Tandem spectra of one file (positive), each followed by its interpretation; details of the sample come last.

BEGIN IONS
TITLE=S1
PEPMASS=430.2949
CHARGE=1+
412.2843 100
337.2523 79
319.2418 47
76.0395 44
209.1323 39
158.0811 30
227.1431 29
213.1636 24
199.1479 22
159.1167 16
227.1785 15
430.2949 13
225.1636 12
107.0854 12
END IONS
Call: Level 2: glycocholic acid | C26H43NO6 | [M+H-2H2O]+ | CC(CCC(=O)NCC(=O)O)C1CCC2C3C(O)CC4CC(O)CCC4(C)C3CC(O)C12C. Compound class: Steroids and steroid derivatives. RT 4.5 min.
Peak assignments: 76.0395 = C2H6NO2+ | 107.0854 = C8H11+ | 158.0811 = C7H12NO3+ (*C(C)CCC(=O)NCC(=O)O) | 159.1167 = C12H15+ | 199.1479 = C15H19+ | 209.1323 = C16H17+ | 213.1636 = C16H21+ | 225.1636 = C17H21+ | 227.1431 = C16H19O+ | 227.1785 = C17H23+ | 319.2418 = C24H31+ (loss of C2H9NO4) | 337.2523 = C24H33O+ (loss of C2H7NO3) | 412.2843 = C26H38NO3+ (loss of H2O) | 430.2949 = C26H40NO4+ (precursor)

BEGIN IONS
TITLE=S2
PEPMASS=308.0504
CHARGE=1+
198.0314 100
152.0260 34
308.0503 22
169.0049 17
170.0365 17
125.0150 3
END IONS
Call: [M+H]+, C15H14ClNO2S, O=C(O)C(c1ccccc1Cl)N1CCc2sccc2C1, Clopidogrel carboxylic acid [level 2]. RT 3.0 min.
Peak assignments: 125.0150 = C7H6Cl+ chlorobenzyl | 152.0260 = C8H7ClN+ (loss of C7H8O2S) | 169.0049 = C8H6ClO2+ (*C(C(=O)O)c1ccccc1Cl) | 170.0365 = C8H9ClNO+ (loss of C7H6OS) | 198.0314 = C9H9ClNO2+ (loss of C6H6S) | 308.0503 = C15H15ClNO2S+ (precursor)

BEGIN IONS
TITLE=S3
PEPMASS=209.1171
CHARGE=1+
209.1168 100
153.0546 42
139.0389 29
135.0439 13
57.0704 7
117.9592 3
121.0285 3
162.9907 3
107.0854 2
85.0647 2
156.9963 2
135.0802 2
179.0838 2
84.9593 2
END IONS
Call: Ion formula C12H17O3+; adduct and structure open. Confidence 1.00. RT 4.5 min.
Peak assignments: 57.0704 = C4H9+ (loss of C8H8O3) | 85.0647 = C5H9O+ (loss of C7H8O2) | 107.0854 = C8H11+ (loss of C4H6O3) | 121.0285 = C7H5O2+ (loss of C5H12O) | 135.0439 = C8H7O2+ (loss of C4H10O) | 139.0389 = C7H7O3+ (loss of C5H10) | 153.0546 = C8H9O3+ (loss of C4H8) | 209.1168 = C12H17O3+ (precursor)
Chance of each structure for C12H16O3 [M+H]+: 0.10 1-(2,4-dihydroxyphenyl)-3-methylpentan-1-one, CCC(C)CC(=O)c1ccc(O)cc1O | 0.03 1-(2,4-dihydroxyphenyl)-3,3-dimethylbutan-1-one, CC(C)(C)CC(=O)c1ccc(O)cc1O | 0.87 not listed

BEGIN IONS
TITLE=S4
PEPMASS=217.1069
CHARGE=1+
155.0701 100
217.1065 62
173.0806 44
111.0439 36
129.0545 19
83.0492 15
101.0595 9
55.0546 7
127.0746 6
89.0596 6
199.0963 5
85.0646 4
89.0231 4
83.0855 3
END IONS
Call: Ion formula C10H17O5+; adduct and structure open. Confidence 0.99. RT 2.8 min.
Peak assignments: 55.0546 = C4H7+ (loss of C6H10O5) | 83.0492 = C5H7O+ (loss of C5H10O4) | 89.0596 = C4H9O2+ (loss of C6H8O3) | 101.0595 = C5H9O2+ (loss of C5H8O3) | 111.0439 = C6H7O2+ (loss of C4H10O3) | 127.0746 = C7H11O2+ (loss of C3H6O3) | 129.0545 = C6H9O3+ (loss of C4H8O2) | 155.0701 = C8H11O3+ (loss of C2H6O2) | 173.0806 = C8H13O4+ (loss of C2H4O) | 199.0963 = C10H15O4+ (loss of H2O) | 217.1065 = C10H17O5+ (precursor)

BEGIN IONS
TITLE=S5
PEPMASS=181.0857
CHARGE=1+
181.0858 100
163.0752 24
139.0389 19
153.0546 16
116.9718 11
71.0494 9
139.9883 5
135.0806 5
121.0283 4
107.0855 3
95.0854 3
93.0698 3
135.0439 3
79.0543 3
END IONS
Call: Ion C10H13O3+, likely [M+H]+ of C10H12O3; structure open. Confidence 0.80. RT 4.4 min.
Peak assignments: 71.0494 = C4H7O+ (loss of C6H6O2) | 79.0543 = C6H7+ (loss of C4H6O3) | 93.0698 = C7H9+ (loss of C3H4O3) | 95.0854 = C7H11+ (loss of C3H2O3) | 107.0855 = C8H11+ (loss of C2H2O3) | 121.0283 = C7H5O2+ (loss of C3H8O) | 135.0439 = C8H7O2+ (loss of C2H6O) | 135.0806 = C9H11O+ (loss of CH2O2) | 139.0389 = C7H7O3+ (loss of C3H6) | 153.0546 = C8H9O3+ (loss of C2H4) | 163.0752 = C10H11O2+ (loss of H2O) | 181.0858 = C10H13O3+ (precursor)
Chance of each structure for C10H12O3 [M+H]+: 0.07 1-(2,4-Dihydroxyphenyl)-1-butanone, CCCC(=O)c1ccc(O)cc1O | 0.05 4-hydroxy-6-[(E)-pent-1-enyl]pyran-2-one, CCCC=Cc1cc(O)cc(=O)o1 | 0.88 not listed

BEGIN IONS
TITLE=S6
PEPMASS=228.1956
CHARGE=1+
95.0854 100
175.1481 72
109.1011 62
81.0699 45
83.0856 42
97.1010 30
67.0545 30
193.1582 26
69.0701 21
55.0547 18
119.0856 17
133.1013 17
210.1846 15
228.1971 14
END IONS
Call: Ion formula C13H26NO2+; adduct and structure open. Likely class: Fatty Acyls. Confidence 1.00. RT 4.7 min.
Peak assignments: 55.0547 = C4H7+ (loss of C9H19NO2) | 67.0545 = C5H7+ (loss of C8H19NO2) | 69.0701 = C5H9+ (loss of C8H17NO2) | 81.0699 = C6H9+ (loss of C7H17NO2) | 83.0856 = C6H11+ (loss of C7H15NO2) | 95.0854 = C7H11+ (loss of C6H15NO2) | 97.1010 = C7H13+ (loss of C6H13NO2) | 109.1011 = C8H13+ (loss of C5H13NO2) | 119.0856 = C9H11+ (loss of C4H15NO2) | 133.1013 = C10H13+ (loss of C3H13NO2) | 175.1481 = C13H19+ (loss of 2 H2O + NH3) | 193.1582 = C13H21O+ (loss of H2O + NH3) | 210.1846 = C13H24NO+ (loss of H2O) | 228.1971 = C13H26NO2+ (precursor)

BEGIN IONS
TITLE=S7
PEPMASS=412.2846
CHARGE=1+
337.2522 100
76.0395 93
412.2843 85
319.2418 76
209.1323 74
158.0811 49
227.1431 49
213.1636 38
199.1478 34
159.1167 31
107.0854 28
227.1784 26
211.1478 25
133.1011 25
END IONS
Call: Ion formula C26H38NO3+; adduct and structure open. Likely class: Steroids and steroid derivatives. May be an in-source fragment. Confidence 0.99. RT 4.5 min.
Peak assignments: 76.0395 = C2H6NO2+ | 107.0854 = C8H11+ | 133.1011 = C10H13+ | 158.0811 = C7H12NO3+ | 159.1167 = C12H15+ | 199.1478 = C15H19+ | 209.1323 = C16H17+ | 211.1478 = C16H19+ | 213.1636 = C16H21+ (loss of C10H17NO3) | 227.1431 = C16H19O+ (loss of C10H19NO2) | 227.1784 = C17H23+ (loss of C9H15NO3) | 319.2418 = C24H31+ (loss of C2H7NO3) | 337.2522 = C24H33O+ (loss of C2H5NO2) | 412.2843 = C26H38NO3+ (precursor)

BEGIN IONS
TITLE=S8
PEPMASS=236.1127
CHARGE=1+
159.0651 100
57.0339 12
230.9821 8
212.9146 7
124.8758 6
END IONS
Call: Ion formula C9H18NO6+; adduct and structure open. Confidence 1.00. RT 3.0 min.
Peak assignments: 57.0339 = C3H5O+ (loss of C6H13NO5) | 159.0651 = C7H11O4+ (loss of C2H7NO2)
Chance of each structure for C9H14O6 [M+NH4]+: 0.44 triacetin, CC(=O)OCC(COC(C)=O)OC(C)=O | 0.56 not listed

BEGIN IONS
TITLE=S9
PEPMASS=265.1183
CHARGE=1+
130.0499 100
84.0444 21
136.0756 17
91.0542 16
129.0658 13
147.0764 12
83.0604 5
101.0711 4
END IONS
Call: Putatively Phenylacetylglutamine (C13H16N2O4, [M+H]+): NC(=O)CCC(NC(=O)Cc1ccccc1)C(=O)O. RT 1.7 min.
Peak assignments: 83.0604 = C4H7N2+ (loss of C9H10O4) | 84.0444 = C4H6NO+ (loss of C9H11NO3) | 91.0542 = C7H7+ benzyl/tropylium | 101.0711 = C4H9N2O+ (loss of C9H8O3) | 129.0658 = C5H9N2O2+ (loss of C8H8O2) | 130.0499 = C5H8NO3+ (*C(CCC(N)=O)C(=O)O) | 136.0756 = C8H10NO+ (*NC(=O)Cc1ccccc1) | 147.0764 = C5H11N2O3+ (*NC(CCC(N)=O)C(=O)O)

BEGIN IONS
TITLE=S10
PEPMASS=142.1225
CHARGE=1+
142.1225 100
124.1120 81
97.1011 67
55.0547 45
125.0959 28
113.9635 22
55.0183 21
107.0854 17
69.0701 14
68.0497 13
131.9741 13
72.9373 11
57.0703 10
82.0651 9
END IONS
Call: Ion formula C8H16NO+; adduct and structure open. Likely class: Carboxylic acids and derivatives. Confidence 1.00. RT 1.0 min.
Peak assignments: 55.0183 = C3H3O+ (loss of C5H13N) | 55.0547 = C4H7+ (loss of C4H9NO) | 57.0703 = C4H9+ (loss of C4H7NO) | 68.0497 = C4H6N+ (loss of C4H10O) | 69.0701 = C5H9+ (loss of C3H7NO) | 82.0651 = C5H8N+ (loss of C3H8O) | 97.1011 = C7H13+ (loss of CH3NO) | 107.0854 = C8H11+ (loss of H2O + NH3) | 124.1120 = C8H14N+ (loss of H2O) | 125.0959 = C8H13O+ (loss of NH3) | 142.1225 = C8H16NO+ (precursor)

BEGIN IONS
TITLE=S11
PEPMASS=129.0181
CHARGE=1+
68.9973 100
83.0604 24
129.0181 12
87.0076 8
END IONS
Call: Ion formula C5H5O4+; adduct and structure open. Confidence 0.99. RT 0.6 min.
Peak assignments: 68.9973 = C3HO2+ (loss of C2H4O2) | 87.0076 = C3H3O3+ (loss of C2H2O) | 129.0181 = C5H5O4+ (precursor)
Chance of each structure for C5H4O4 [M+H]+: 0.08 4,5-dihydroxypyran-2-one, O=c1cc(O)c(O)co1 | 0.04 2-methylidene-1,3-dioxane-4,6-dione, C=C1OC(=O)CC(=O)O1 | 0.04 O=C1C=C(O)OC(=O)C1 (in silico) | 0.03 1,4-dioxepine-5,7-dione, O=C1CC(=O)OC=CO1 | 0.81 not listed

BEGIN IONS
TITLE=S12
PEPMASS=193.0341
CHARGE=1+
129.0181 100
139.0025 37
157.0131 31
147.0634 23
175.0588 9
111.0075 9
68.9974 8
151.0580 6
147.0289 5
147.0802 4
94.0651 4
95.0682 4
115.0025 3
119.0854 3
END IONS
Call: Formula C6H8O7, ion [M+H]+. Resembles Citric acid (O=C(O)CC(O)(CC(=O)O)C(=O)O) but not peak for peak; possibly an isomer. Class: Organic acids and derivatives > Carboxylic acids and derivatives. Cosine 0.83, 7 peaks. RT 0.5 min.
Peak assignments: 68.9974 = C3HO2+ (loss of C3H8O5) | 111.0075 = C5H3O3+ (loss of CH6O4) | 115.0025 = C4H3O4+ (loss of C2H6O3) | 129.0181 = C5H5O4+ (loss of CH2O2 + H2O) | 147.0289 = C5H7O5+ (loss of CH2O2) | 157.0131 = C6H5O5+ (loss of 2 H2O)

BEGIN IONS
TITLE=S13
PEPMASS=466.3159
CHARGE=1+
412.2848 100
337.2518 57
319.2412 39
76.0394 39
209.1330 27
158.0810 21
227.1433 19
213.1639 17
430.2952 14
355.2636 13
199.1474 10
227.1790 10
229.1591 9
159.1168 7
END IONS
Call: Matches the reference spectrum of glycocholic acid. Formula C26H43NO6, ion [M+H]+, structure C1C(O)CCC2(C)C1CC(O)C1C2CC(O)C2(C)C(C(C)CCC(=O)NCC(=O)O)CCC12. RT 4.5 min.
Peak assignments: 76.0394 = C2H6NO2+ | 158.0810 = C7H12NO3+ (*C(C)CCC(=O)NCC(=O)O) | 159.1168 = C12H15+ | 199.1474 = C15H19+ | 209.1330 = C16H17+ | 213.1639 = C16H21+ | 227.1433 = C16H19O+ | 227.1790 = C17H23+ | 229.1591 = C16H21O+ | 319.2412 = C24H31+ (loss of C2H13NO6) | 337.2518 = C24H33O+ (loss of C2H11NO5) | 355.2636 = C24H35O2+ (loss of C2H9NO4) | 412.2848 = C26H38NO3+ (loss of 3 H2O) | 430.2952 = C26H40NO4+ (loss of 2 H2O)

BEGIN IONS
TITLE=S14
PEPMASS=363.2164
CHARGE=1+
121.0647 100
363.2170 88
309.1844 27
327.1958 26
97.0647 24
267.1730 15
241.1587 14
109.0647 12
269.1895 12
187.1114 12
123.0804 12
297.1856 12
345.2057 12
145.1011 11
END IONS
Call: Putatively Hydrocortisone (C21H30O5, [M+H]+): C1CC2C(C(O)CC3(C)C2CCC3(O)C(=O)CO)C2(C)CCC(=O)C=C12. Belongs to Steroids and steroid derivatives. RT 3.9 min.
Peak assignments: 97.0647 = C6H9O+ | 109.0647 = C7H9O+ | 121.0647 = C8H9O+ | 123.0804 = C8H11O+ | 145.1011 = C11H13+ | 187.1114 = C13H15O+ (loss of C8H16O4) | 241.1587 = C17H21O+ (loss of C4H10O4) | 269.1895 = C19H25O+ (loss of C2H6O4) | 297.1856 = C20H25O2+ (loss of CH6O3) | 309.1844 = C21H25O2+ (loss of 3 H2O) | 327.1958 = C21H27O3+ (loss of 2 H2O) | 345.2057 = C21H29O4+ (loss of H2O) | 363.2170 = C21H31O5+ (precursor)

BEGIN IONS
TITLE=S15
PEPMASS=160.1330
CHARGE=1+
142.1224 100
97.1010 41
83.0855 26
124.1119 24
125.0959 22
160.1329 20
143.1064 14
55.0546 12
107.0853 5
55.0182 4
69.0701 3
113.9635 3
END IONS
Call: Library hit: Pregabalin; C8H17NO2; [M+H]+; CC(C)CC(CN)CC(=O)O. Belongs to Organic acids and derivatives > Carboxylic acids and derivatives. RT 1.0 min.
Peak assignments: 55.0182 = C3H3O+ (loss of C5H15NO) | 55.0546 = C4H7+ (loss of C4H11NO2) | 69.0701 = C5H9+ (loss of C3H9NO2) | 83.0855 = C6H11+ (loss of C2H7NO2) | 97.1010 = C7H13+ (loss of CH5NO2) | 107.0853 = C8H11+ (loss of 2 H2O + NH3) | 124.1119 = C8H14N+ (loss of 2 H2O) | 125.0959 = C8H13O+ (loss of H2O + NH3) | 142.1224 = C8H16NO+ (loss of H2O) | 143.1064 = C8H15O2+ (loss of NH3) | 160.1329 = C8H18NO2+ (precursor)

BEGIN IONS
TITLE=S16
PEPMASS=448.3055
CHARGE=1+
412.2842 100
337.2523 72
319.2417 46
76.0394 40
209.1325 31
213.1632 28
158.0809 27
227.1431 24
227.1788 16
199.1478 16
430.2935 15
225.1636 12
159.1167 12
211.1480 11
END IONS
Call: Neutral formula C26H43NO6 ([M+H-H2O]+); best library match glycocholic acid, SMILES CC(CCC(=O)NCC(=O)O)C1CCC2C3C(O)CC4CC(O)CCC4(C)C3CC(O)C12C. RT 4.5 min.
Peak assignments: 76.0394 = C2H6NO2+ | 158.0809 = C7H12NO3+ (*C(C)CCC(=O)NCC(=O)O) | 159.1167 = C12H15+ | 199.1478 = C15H19+ | 209.1325 = C16H17+ | 211.1480 = C16H19+ | 213.1632 = C16H21+ | 225.1636 = C17H21+ | 227.1431 = C16H19O+ | 227.1788 = C17H23+ | 319.2417 = C24H31+ (loss of C2H11NO5) | 337.2523 = C24H33O+ (loss of C2H9NO4) | 412.2842 = C26H38NO3+ (loss of 2 H2O) | 430.2935 = C26H40NO4+ (loss of H2O)

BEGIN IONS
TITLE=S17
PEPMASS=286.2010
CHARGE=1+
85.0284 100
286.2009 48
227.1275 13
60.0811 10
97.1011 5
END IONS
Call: Ion formula C15H28NO4+; adduct and structure open. Likely class: Fatty Acyls. Confidence 1.00. RT 3.4 min.
Peak assignments: 60.0811 = C3H10N+ | 85.0284 = C4H5O2+ | 97.1011 = C7H13+ (loss of C8H15NO4) | 227.1275 = C12H19O4+ (loss of C3H9N) | 286.2009 = C15H28NO4+ (precursor)

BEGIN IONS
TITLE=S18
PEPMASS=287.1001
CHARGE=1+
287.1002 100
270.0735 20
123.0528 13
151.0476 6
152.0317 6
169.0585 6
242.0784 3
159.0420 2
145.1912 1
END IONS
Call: C13H16N2O4, seen as [M+Na]+. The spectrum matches Phenylacetylglutamine, O=C(Cc1ccccc1)NC(CCC(N)=O)C(=O)O (MSI level 2). Compound class: Organic acids and derivatives / Carboxylic acids and derivatives. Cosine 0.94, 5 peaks. RT 1.8 min.
Peak assignments: 123.0528 = C4H8N2NaO+ (loss of C9H8O3) | 151.0476 = C5H8N2NaO2+ (loss of C8H8O2) | 152.0317 = C5H7NNaO3+ (loss of C8H9NO) | 169.0585 = C5H10N2NaO3+ (loss of C8H6O) | 270.0735 = C13H13NNaO4+ (loss of NH3) | 287.1002 = C13H16N2NaO4+ (precursor)

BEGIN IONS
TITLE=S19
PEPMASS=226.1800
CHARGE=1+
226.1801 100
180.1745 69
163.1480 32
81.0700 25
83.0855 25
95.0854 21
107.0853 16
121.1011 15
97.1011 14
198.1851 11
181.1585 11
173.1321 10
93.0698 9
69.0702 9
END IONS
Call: Ion formula C13H24NO2+; adduct and structure open. Confidence 1.00. RT 4.3 min.
Peak assignments: 69.0702 = C5H9+ (loss of C8H15NO2) | 81.0700 = C6H9+ (loss of C7H15NO2) | 83.0855 = C6H11+ (loss of C7H13NO2) | 93.0698 = C7H9+ (loss of C6H15NO2) | 95.0854 = C7H11+ (loss of C6H13NO2) | 97.1011 = C7H13+ (loss of C6H11NO2) | 107.0853 = C8H11+ (loss of C5H13NO2) | 121.1011 = C9H13+ (loss of C4H11NO2) | 163.1480 = C12H19+ (loss of CH5NO2) | 173.1321 = C13H17+ (loss of 2 H2O + NH3) | 180.1745 = C12H22N+ (loss of CH2O2) | 181.1585 = C12H21O+ (loss of CH3NO) | 198.1851 = C12H24NO+ (loss of CO) | 226.1801 = C13H24NO2+ (precursor)
Chance of each structure: 0.09 13-amino-13-oxotridecanoic acid, NC(=O)CCCCCCCCCCCC(=O)O as [M+H-H2O]+ (in silico) | 0.03 azacyclotetradecane-2,14-dione, O=C1CCCCCCCCCCCC(=O)N1 as [M+H]+ | 0.03 12-(methylamino)-12-oxododecanoic acid, CNC(=O)CCCCCCCCCCC(=O)O as [M+H-H2O]+ | 0.85 not listed

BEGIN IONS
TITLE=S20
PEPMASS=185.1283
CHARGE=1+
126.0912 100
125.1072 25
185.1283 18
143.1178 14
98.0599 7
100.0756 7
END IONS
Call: Ion formula C9H17N2O2+; adduct and structure open. Confidence 1.00. RT 0.7 min.
Peak assignments: 98.0599 = C5H8NO+ (loss of C4H9NO) | 100.0756 = C5H10NO+ (loss of C4H7NO) | 125.1072 = C7H13N2+ (loss of C2H4O2) | 126.0912 = C7H12NO+ (loss of C2H5NO) | 143.1178 = C7H15N2O+ (loss of C2H2O) | 185.1283 = C9H17N2O2+ (precursor)

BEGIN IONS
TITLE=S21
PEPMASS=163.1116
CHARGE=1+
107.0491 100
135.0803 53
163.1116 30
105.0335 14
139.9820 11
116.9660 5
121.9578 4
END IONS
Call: Ion formula C11H15O+; adduct and structure open. Confidence 1.00. RT 4.4 min.
Peak assignments: 105.0335 = C7H5O+ (loss of C4H10) | 107.0491 = C7H7O+ (loss of C4H8) | 135.0803 = C9H11O+ (loss of C2H4) | 163.1116 = C11H15O+ (precursor)

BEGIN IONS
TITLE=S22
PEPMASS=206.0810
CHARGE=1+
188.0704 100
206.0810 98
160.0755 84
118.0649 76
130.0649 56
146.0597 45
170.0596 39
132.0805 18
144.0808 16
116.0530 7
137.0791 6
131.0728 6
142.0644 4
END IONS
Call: Level 2: Indolelactic acid | C11H11NO3 | [M+H]+ | c1(CC(O)C(=O)O)c[nH]c2ccccc12. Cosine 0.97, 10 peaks. RT 2.9 min.
Peak assignments: 118.0649 = C8H8N+ (*c1c[nH]c2ccccc12) | 130.0649 = C9H8N+ indolylmethyl (quinolinium) | 132.0805 = C9H10N+ (*Cc1c[nH]c2ccccc12) | 142.0644 = C10H8N+ (loss of CH2O2 + H2O) | 144.0808 = C10H10N+ (loss of CH2O3) | 146.0597 = C9H8NO+ (loss of C2H4O2) | 160.0755 = C10H10NO+ (loss of CH2O2) | 170.0596 = C11H8NO+ (loss of 2 H2O) | 188.0704 = C11H10NO2+ (loss of H2O) | 206.0810 = C11H12NO3+ (precursor)

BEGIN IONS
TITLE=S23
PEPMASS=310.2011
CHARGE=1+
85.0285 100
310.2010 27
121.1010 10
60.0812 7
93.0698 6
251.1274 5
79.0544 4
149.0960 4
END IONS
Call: Lipid: CAR 10:3 (C17H27NO4, [M+H]+). RT 3.8 min.
Peak assignments: 60.0812 = C3H10N+ | 79.0544 = C6H7+ | 85.0285 = C4H5O2+ | 93.0698 = C7H9+ | 121.1010 = C9H13+ (loss of C8H15NO4) | 251.1274 = C14H19O4+ (loss of C3H9N) | 310.2010 = C17H28NO4+ (precursor)

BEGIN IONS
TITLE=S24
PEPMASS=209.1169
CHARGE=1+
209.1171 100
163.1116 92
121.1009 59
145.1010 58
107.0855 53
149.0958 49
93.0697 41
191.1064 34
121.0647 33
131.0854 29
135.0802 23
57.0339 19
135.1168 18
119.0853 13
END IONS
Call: Ion C12H17O3+, likely [M+H]+ of C12H16O3; structure open. Confidence 0.91. RT 3.7 min.
Peak assignments: 57.0339 = C3H5O+ (loss of C9H12O2) | 93.0697 = C7H9+ (loss of C5H8O3) | 107.0855 = C8H11+ (loss of C4H6O3) | 119.0853 = C9H11+ (loss of C3H6O3) | 121.0647 = C8H9O+ (loss of C4H8O2) | 121.1009 = C9H13+ (loss of C3H4O3) | 131.0854 = C10H11+ (loss of C2H6O3) | 135.0802 = C9H11O+ (loss of C3H6O2) | 135.1168 = C10H15+ (loss of C2H2O3) | 145.1010 = C11H13+ (loss of CH2O2 + H2O) | 149.0958 = C10H13O+ (loss of C2H4O2) | 163.1116 = C11H15O+ (loss of CH2O2) | 191.1064 = C12H15O2+ (loss of H2O) | 209.1171 = C12H17O3+ (precursor)

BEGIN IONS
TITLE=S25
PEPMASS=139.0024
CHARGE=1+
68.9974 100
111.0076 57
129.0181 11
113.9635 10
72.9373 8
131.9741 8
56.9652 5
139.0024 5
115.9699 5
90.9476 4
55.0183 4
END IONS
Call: Ion formula C6H3O4+; adduct and structure open. May be an in-source fragment. Confidence 0.98. RT 0.8 min.
Peak assignments: 68.9974 = C3HO2+ (loss of C3H2O2) | 111.0076 = C5H3O3+ (loss of CO) | 139.0024 = C6H3O4+ (precursor)

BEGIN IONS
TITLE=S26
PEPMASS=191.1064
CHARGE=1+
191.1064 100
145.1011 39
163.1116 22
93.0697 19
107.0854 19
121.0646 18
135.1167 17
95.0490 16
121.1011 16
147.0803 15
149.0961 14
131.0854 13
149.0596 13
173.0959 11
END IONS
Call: Ion formula C12H15O2+; adduct and structure open. Confidence 1.00. RT 4.0 min.
Peak assignments: 93.0697 = C7H9+ (loss of C5H6O2) | 95.0490 = C6H7O+ (loss of C6H8O) | 107.0854 = C8H11+ (loss of C4H4O2) | 121.0646 = C8H9O+ (loss of C4H6O) | 121.1011 = C9H13+ (loss of C3H2O2) | 131.0854 = C10H11+ (loss of C2H4O2) | 135.1167 = C10H15+ (loss of C2O2) | 145.1011 = C11H13+ (loss of CH2O2) | 147.0803 = C10H11O+ (loss of C2H4O) | 149.0596 = C9H9O2+ (loss of C3H6) | 149.0961 = C10H13O+ (loss of C2H2O) | 163.1116 = C11H15O+ (loss of CO) | 173.0959 = C12H13O+ (loss of H2O) | 191.1064 = C12H15O2+ (precursor)

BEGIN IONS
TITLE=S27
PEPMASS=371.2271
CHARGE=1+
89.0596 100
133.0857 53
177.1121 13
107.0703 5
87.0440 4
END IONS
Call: C16H34O9, seen as [M+H]+; assigned to Octaethylene glycol, OCCOCCOCCOCCOCCOCCOCCOCCO. Likely class: Organooxygen compounds. Confidence 0.92. RT 2.5 min.
Peak assignments: 89.0596 = C4H9O2+ (*CCOCCO) | 107.0703 = C4H11O3+ (*OCCOCCO) | 133.0857 = C6H13O3+ (*CCOCCOCCO) | 177.1121 = C8H17O4+ (*CCOCCOCCOCCO)
Chance of each structure for C16H34O9 [M+H]+: 0.92 Octaethylene glycol, OCCOCCOCCOCCOCCOCCOCCOCCO | 0.08 not listed

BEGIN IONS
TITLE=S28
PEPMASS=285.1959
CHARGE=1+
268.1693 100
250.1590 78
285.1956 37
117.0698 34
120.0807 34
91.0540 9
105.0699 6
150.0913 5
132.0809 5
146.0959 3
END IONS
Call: Ion formula C18H25N2O+; adduct and structure open. Likely class: Benzene and substituted derivatives. Confidence 0.99. RT 3.7 min.
Peak assignments: 91.0540 = C7H7+ (loss of C11H18N2O) | 105.0699 = C8H9+ (loss of C10H16N2O) | 117.0698 = C9H9+ (loss of C9H16N2O) | 120.0807 = C8H10N+ (loss of C10H15NO) | 132.0809 = C9H10N+ (loss of C9H15NO) | 150.0913 = C9H12NO+ (loss of C9H13N) | 250.1590 = C18H20N+ (loss of H2O + NH3) | 268.1693 = C18H22NO+ (loss of NH3) | 285.1956 = C18H25N2O+ (precursor)

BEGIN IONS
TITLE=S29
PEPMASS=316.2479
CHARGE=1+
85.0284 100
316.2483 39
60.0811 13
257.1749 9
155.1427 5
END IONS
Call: Lipid CAR 10:0 (C17H33NO4, [M+H]+), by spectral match. Belongs to acylcarnitine. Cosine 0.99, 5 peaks. RT 4.7 min.
Peak assignments: 60.0811 = C3H10N+ | 85.0284 = C4H5O2+ | 155.1427 = C10H19O+ (loss of C7H15NO3) | 257.1749 = C14H25O4+ (loss of C3H9N) | 316.2483 = C17H34NO4+ (precursor)

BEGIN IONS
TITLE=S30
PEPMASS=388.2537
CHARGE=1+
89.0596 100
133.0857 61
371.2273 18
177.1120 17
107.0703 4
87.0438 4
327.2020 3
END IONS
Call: C16H34O9, seen as [M+NH4]+; assigned to Octaethylene glycol, OCCOCCOCCOCCOCCOCCOCCOCCO. Confidence 0.90. RT 2.5 min.
Peak assignments: 87.0438 = C4H7O2+ | 89.0596 = C4H9O2+ (*CCOCCO) | 107.0703 = C4H11O3+ (*OCCOCCO) | 133.0857 = C6H13O3+ (*CCOCCOCCO) | 177.1120 = C8H17O4+ (*CCOCCOCCOCCO) | 371.2273 = C16H35O9+ (loss of NH3)
Chance of each structure for C16H34O9 [M+NH4]+: 0.90 Octaethylene glycol, OCCOCCOCCOCCOCCOCCOCCOCCO | 0.10 not listed

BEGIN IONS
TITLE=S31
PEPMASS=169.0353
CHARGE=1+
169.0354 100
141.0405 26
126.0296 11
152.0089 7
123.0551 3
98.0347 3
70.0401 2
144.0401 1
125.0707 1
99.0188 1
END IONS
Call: C5H4N4O3, seen as [M+H]+. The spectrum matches Uric acid, O=c1[nH]c(=O)c2[nH]c(=O)[nH]c2[nH]1 (MSI level 2). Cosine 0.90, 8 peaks. RT 0.4 min.
Peak assignments: 98.0347 = C3H4N3O+ (loss of C2HNO2) | 99.0188 = C3H3N2O2+ (loss of C2H2N2O) | 126.0296 = C4H4N3O2+ (loss of HNCO) | 141.0405 = C4H5N4O2+ (loss of CO) | 169.0354 = C5H5N4O3+ (precursor)

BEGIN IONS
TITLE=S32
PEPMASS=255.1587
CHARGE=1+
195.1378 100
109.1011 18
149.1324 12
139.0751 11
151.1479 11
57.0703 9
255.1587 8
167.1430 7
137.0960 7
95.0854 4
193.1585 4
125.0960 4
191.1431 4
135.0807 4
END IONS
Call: Ion formula C14H23O4+; adduct and structure open. Confidence 0.99. RT 4.8 min.
Peak assignments: 57.0703 = C4H9+ (loss of C10H14O4) | 95.0854 = C7H11+ (loss of C7H12O4) | 109.1011 = C8H13+ (loss of C6H10O4) | 137.0960 = C9H13O+ (loss of C5H10O3) | 139.0751 = C8H11O2+ (loss of C6H12O2) | 149.1324 = C11H17+ (loss of C3H6O4) | 151.1479 = C11H19+ (loss of C3H4O4) | 167.1430 = C11H19O+ (loss of C3H4O3) | 193.1585 = C13H21O+ (loss of CH2O3) | 195.1378 = C12H19O2+ (loss of C2H4O2) | 255.1587 = C14H23O4+ (precursor)

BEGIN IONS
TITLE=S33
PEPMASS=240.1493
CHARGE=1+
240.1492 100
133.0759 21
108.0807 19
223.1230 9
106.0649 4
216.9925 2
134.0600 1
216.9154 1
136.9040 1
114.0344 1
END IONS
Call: C15H17N3, seen as [M+H]+; assigned to Ditolylguanidine, Cc1ccccc1N=C(N)Nc1ccccc1C. Confidence 0.95. RT 3.2 min.
Peak assignments: 106.0649 = C7H8N+ (*Nc1ccccc1C) | 108.0807 = C7H10N+ (*Nc1ccccc1C) | 133.0759 = C8H9N2+ (*C(N)=Nc1ccccc1C) | 223.1230 = C15H15N2+ (loss of NH3) | 240.1492 = C15H18N3+ (precursor)
Chance of each structure for C15H17N3 [M+H]+: 0.95 Ditolylguanidine, Cc1ccccc1N=C(N)Nc1ccccc1C | 0.05 not listed

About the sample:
Organism: Homo sapiens
Acquired on: Q Exactive
Study design: Plasma and cerebrospinal fluid from people with HIV-associated neurocognitive disorder were analysed on a Q Exactive with three different LC columns (C8, C18, polar C18). The design is a column comparison test rather than a biological comparison.
Preparation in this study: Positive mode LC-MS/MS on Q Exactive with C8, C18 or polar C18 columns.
Sample metadata: method: positive mode, C18 column, Q Exactive
Title: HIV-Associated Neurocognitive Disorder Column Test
